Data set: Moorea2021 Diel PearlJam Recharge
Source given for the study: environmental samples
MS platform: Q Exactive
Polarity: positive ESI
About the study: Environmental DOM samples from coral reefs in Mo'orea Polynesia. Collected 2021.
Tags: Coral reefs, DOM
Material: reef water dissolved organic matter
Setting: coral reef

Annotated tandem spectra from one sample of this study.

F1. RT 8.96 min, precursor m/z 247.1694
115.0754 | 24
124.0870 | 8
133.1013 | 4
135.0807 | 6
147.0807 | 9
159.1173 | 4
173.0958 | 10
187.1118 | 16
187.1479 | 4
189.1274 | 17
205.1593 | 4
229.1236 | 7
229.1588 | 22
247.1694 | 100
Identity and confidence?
The ion is C16H23O2+.
Peak formulas, by exact mass: 115.0754 C6H11O2+; 133.1013 C10H13+; 135.0807 C9H11O+; 147.0807 C10H11O+; 159.1173 C12H15+; 173.0958 C12H13O+; 187.1118 C13H15O+; 187.1479 C14H19+; 189.1274 C13H17O+; 205.1593 C14H21O+; 229.1588 C16H21O+; 247.1694 C16H23O2+ precursor

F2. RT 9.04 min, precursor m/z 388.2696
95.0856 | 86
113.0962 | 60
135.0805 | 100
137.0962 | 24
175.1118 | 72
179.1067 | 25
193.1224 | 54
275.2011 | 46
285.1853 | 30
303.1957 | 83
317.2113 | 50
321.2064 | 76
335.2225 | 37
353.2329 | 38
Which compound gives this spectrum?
Likely formula C20H34O6 ([M+NH4]+, ion C20H38NO6+).
Peak formulas, by exact mass: 95.0856 C7H11+; 113.0962 C7H13O+; 135.0805 C9H11O+; 137.0962 C9H13O+; 175.1118 C12H15O+; 179.1067 C11H15O2+; 193.1224 C12H17O2+; 275.2011 C18H27O2+; 285.1853 C19H25O2+; 303.1957 C19H27O3+; 317.2113 C20H29O3+; 321.2064 C19H29O4+; 335.2225 C20H31O4+; 353.2329 C20H33O5+

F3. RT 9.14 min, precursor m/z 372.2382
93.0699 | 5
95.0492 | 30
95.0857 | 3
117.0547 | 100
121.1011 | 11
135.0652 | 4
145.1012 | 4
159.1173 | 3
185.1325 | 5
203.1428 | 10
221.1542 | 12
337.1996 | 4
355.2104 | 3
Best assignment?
The ion is C19H34NO6+.
Peak formulas, by exact mass: 93.0699 C7H9+; 95.0492 C6H7O+; 117.0547 C5H9O3+; 121.1011 C9H13+; 185.1325 C14H17+; 203.1428 C14H19O+; 221.1542 C14H21O2+

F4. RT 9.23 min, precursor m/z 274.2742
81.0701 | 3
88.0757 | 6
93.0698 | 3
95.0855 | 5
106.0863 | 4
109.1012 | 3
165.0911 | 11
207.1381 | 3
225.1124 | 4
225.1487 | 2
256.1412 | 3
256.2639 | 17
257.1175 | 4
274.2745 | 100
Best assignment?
The ion is C16H36NO2+.
Chance of each structure: Palmitic acid, CCCCCCCCCCCCCCCC(=O)O as [M+NH4]+: 30%; Lauryldiethanolamine, CCCCCCCCCCCCN(CCO)CCO as [M+H]+: 4%; other: 66%
Peak formulas, by exact mass: 81.0701 C6H9+; 88.0757 C4H10NO+; 93.0698 C7H9+; 95.0855 C7H11+; 106.0863 C4H12NO2+; 109.1012 C8H13+; 256.2639 C16H34NO+; 274.2745 C16H36NO2+ precursor

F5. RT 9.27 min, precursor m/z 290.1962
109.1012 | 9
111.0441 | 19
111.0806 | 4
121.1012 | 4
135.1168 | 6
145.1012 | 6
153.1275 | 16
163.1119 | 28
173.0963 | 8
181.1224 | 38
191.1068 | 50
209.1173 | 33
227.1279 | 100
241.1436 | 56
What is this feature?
Level 3: related to the [M+NH4]+ ion of 4-Oxododecanedioic acid, O=C(O)CCCCCCCC(=O)CCC(=O)O, with +C2H4 (+28.0313 Da). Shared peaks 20, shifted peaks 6. So [M+NH4]+ of C14H24O5. The formula is firmer than the structure.
Peak formulas, by exact mass: 109.1012 C8H13+; 111.0441 C6H7O2+; 111.0806 C7H11O+; 121.1012 C9H13+; 135.1168 C10H15+; 145.1012 C11H13+; 153.1275 C10H17O+; 163.1119 C11H15O+; 173.0963 C12H13O+; 181.1224 C11H17O2+; 191.1068 C12H15O2+; 209.1173 C12H17O3+; 227.1279 C12H19O4+

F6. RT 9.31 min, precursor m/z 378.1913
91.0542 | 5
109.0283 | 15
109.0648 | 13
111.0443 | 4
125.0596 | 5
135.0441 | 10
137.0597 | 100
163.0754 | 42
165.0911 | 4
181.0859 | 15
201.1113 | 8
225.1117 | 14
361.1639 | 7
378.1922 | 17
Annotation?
The ion is C20H28NO6+.
Peak formulas, by exact mass: 91.0542 C7H7+; 109.0283 C6H5O2+; 109.0648 C7H9O+; 111.0443 C6H7O2+; 125.0596 C7H9O2+; 135.0441 C8H7O2+; 137.0597 C8H9O2+; 163.0754 C10H11O2+; 181.0859 C10H13O3+; 225.1117 C12H17O4+; 361.1639 C20H25O6+; 378.1922 C20H28NO6+ precursor

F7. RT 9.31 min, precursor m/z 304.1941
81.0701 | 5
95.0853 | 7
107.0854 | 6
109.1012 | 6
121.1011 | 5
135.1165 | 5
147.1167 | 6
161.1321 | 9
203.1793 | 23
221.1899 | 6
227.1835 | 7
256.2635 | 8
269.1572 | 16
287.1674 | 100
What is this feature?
Likely formula C15H26O3S ([M+NH4]+, ion C15H30NO3S+).
Peak formulas, by exact mass: 81.0701 C6H9+; 95.0853 C7H11+; 107.0854 C8H11+; 109.1012 C8H13+; 121.1011 C9H13+; 135.1165 C10H15+; 147.1167 C11H15+; 161.1321 C12H17+; 203.1793 C15H23+; 221.1899 C15H25O+; 227.1835 C14H27S+; 269.1572 C15H25O2S+; 287.1674 C15H27O3S+

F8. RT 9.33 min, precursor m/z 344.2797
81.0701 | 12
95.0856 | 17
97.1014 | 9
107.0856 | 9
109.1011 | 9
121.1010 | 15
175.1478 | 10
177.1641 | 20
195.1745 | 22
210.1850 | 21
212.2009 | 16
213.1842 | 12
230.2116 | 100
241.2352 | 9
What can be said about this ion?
The ion is C19H38NO4+.
Peak formulas, by exact mass: 81.0701 C6H9+; 95.0856 C7H11+; 97.1014 C7H13+; 107.0856 C8H11+; 109.1011 C8H13+; 121.1010 C9H13+; 175.1478 C13H19+; 177.1641 C13H21+; 195.1745 C13H23O+; 210.1850 C13H24NO+; 212.2009 C13H26NO+; 213.1842 C13H25O2+; 230.2116 C13H28NO2+

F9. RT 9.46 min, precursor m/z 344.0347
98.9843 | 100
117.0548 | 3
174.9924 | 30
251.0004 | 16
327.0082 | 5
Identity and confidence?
Likely formula C9H18Cl3O4P ([M+NH4]+, ion C9H22Cl3NO4P+).
Chance of each structure for C9H18Cl3O4P [M+NH4]+: Tris(1-chloro-2-propyl)phosphate, CC(CCl)OP(=O)(OC(C)CCl)OC(C)CCl: 30%; Tris(3-chloropropyl) phosphate, O=P(OCCCCl)(OCCCCl)OCCCCl: 7%; Tris(2-chloropropyl) phosphate, CC(Cl)COP(=O)(OCC(C)Cl)OCC(C)Cl: 5%; bis(1-chloropropan-2-yl) 2-chloropropyl phosphate, CC(Cl)COP(=O)(OC(C)CCl)OC(C)CCl: 4%; other: 54%
Peak formulas, by exact mass: 327.0082 C9H19Cl3O4P+

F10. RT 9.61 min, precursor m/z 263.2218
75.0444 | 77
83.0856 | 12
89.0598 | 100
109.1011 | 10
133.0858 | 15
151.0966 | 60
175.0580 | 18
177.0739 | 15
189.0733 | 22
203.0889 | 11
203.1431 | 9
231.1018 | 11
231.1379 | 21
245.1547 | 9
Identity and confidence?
Likely formula C14H30O4 ([M+H]+, ion C14H31O4+).
Chance of each structure for C14H30O4 [M+H]+: 2-[2-(2-octoxyethoxy)ethoxy]ethanol, CCCCCCCCOCCOCCOCCO: 20%; other: 80%
Peak formulas, by exact mass: 75.0444 C3H7O2+; 83.0856 C6H11+; 109.1011 C8H13+; 151.0966 C6H15O4+

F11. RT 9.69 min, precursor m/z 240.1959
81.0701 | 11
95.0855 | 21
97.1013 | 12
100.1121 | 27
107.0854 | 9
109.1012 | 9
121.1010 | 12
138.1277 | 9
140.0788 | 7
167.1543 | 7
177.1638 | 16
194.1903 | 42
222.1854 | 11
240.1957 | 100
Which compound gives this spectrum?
The ion is C14H26NO2+.
Peak formulas, by exact mass: 81.0701 C6H9+; 95.0855 C7H11+; 97.1013 C7H13+; 100.1121 C6H14N+; 107.0854 C8H11+; 109.1012 C8H13+; 121.1010 C9H13+; 138.1277 C9H16N+; 177.1638 C13H21+; 194.1903 C13H24N+; 222.1854 C14H24NO+; 240.1957 C14H26NO2+ precursor

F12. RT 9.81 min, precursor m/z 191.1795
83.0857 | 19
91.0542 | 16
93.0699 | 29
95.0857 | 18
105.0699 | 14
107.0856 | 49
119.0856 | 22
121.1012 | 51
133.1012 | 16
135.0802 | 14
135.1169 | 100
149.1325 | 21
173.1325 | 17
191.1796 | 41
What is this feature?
The ion is C14H23+.
Peak formulas, by exact mass: 83.0857 C6H11+; 91.0542 C7H7+; 93.0699 C7H9+; 95.0857 C7H11+; 105.0699 C8H9+; 107.0856 C8H11+; 119.0856 C9H11+; 121.1012 C9H13+; 133.1012 C10H13+; 135.1169 C10H15+; 149.1325 C11H17+; 191.1796 C14H23+ precursor

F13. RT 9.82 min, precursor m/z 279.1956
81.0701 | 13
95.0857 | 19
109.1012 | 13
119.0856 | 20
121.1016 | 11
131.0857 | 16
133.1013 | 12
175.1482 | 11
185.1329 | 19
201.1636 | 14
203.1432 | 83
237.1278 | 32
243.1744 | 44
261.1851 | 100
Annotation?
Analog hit: 5-hydroxyculmorin | CC1(C)C(O)CCC2(C)C3C(O)CC2(C)C(O)C31 | [M+H-H2O]+ | delta +42.0106 | +C2H2O. (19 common, 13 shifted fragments) That gives C17H27O3+. The formula is firmer than the structure.
Peak formulas, by exact mass: 81.0701 C6H9+; 95.0857 C7H11+; 109.1012 C8H13+; 119.0856 C9H11+; 121.1016 C9H13+; 131.0857 C10H11+; 133.1013 C10H13+; 175.1482 C13H19+; 201.1636 C15H21+; 203.1432 C14H19O+; 243.1744 C17H23O+; 261.1851 C17H25O2+

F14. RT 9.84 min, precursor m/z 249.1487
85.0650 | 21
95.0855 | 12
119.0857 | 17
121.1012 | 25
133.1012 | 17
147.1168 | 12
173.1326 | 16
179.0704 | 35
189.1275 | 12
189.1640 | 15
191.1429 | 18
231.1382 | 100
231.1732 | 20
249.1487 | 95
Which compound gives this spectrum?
The ion is C15H21O3+.
Peak formulas, by exact mass: 85.0650 C5H9O+; 95.0855 C7H11+; 119.0857 C9H11+; 121.1012 C9H13+; 133.1012 C10H13+; 147.1168 C11H15+; 173.1326 C13H17+; 179.0704 C10H11O3+; 189.1275 C13H17O+; 191.1429 C13H19O+; 231.1382 C15H19O2+; 249.1487 C15H21O3+ precursor

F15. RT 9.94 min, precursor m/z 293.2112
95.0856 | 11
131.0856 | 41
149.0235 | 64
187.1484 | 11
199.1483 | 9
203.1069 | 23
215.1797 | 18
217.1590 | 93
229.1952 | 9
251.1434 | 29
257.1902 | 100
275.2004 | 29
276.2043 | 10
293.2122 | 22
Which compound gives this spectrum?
The ion is C18H29O3+.
Peak formulas, by exact mass: 95.0856 C7H11+; 131.0856 C10H11+; 187.1484 C14H19+; 199.1483 C15H19+; 215.1797 C16H23+; 217.1590 C15H21O+; 229.1952 C17H25+; 257.1902 C18H25O+; 275.2004 C18H27O2+; 293.2122 C18H29O3+ precursor

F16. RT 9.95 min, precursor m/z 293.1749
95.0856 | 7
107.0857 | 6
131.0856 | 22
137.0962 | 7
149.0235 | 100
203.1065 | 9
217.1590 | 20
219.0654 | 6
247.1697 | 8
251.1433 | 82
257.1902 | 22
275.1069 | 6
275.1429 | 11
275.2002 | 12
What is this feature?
Likely formula C17H24O4 ([M+H]+, ion C17H25O4+).
Peak formulas, by exact mass: 95.0856 C7H11+; 107.0857 C8H11+; 131.0856 C10H11+; 137.0962 C9H13O+; 149.0235 C8H5O3+; 203.1065 C13H15O2+; 217.1590 C15H21O+; 247.1697 C16H23O2+

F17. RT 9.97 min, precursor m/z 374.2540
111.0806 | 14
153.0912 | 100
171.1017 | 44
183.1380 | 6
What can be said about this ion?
Likely formula C19H32O6 ([M+NH4]+, ion C19H36NO6+).
Peak formulas, by exact mass: 111.0806 C7H11O+; 153.0912 C9H13O2+; 171.1017 C9H15O3+; 183.1380 C11H19O2+

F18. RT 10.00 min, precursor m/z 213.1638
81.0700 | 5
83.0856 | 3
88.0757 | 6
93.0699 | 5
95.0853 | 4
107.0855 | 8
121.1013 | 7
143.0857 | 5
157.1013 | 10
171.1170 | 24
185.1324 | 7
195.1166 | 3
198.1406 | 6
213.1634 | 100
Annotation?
The ion is C16H21+.
Peak formulas, by exact mass: 81.0700 C6H9+; 83.0856 C6H11+; 93.0699 C7H9+; 95.0853 C7H11+; 107.0855 C8H11+; 121.1013 C9H13+; 143.0857 C11H11+; 157.1013 C12H13+; 171.1170 C13H15+; 185.1324 C14H17+; 198.1406 C15H18+•; 213.1634 C16H21+ precursor

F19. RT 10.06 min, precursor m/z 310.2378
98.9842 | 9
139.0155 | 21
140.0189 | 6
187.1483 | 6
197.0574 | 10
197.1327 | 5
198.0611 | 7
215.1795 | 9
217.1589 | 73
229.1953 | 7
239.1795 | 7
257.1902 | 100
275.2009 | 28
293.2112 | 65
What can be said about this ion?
The ion is C18H32NO3+.
Peak formulas, by exact mass: 197.1327 C15H17+; 215.1795 C16H23+; 217.1589 C15H21O+; 229.1953 C17H25+; 239.1795 C18H23+; 257.1902 C18H25O+; 275.2009 C18H27O2+; 293.2112 C18H29O3+

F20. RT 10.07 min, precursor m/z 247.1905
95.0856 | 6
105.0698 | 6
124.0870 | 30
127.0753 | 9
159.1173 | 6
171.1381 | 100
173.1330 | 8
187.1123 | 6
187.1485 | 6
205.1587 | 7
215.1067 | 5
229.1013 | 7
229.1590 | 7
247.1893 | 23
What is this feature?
Likely formula C13H26O4 ([M+H]+, ion C13H27O4+).
Peak formulas, by exact mass: 95.0856 C7H11+; 105.0698 C8H9+; 127.0753 C7H11O2+; 159.1173 C12H15+; 171.1381 C10H19O2+; 247.1893 C13H27O4+ precursor
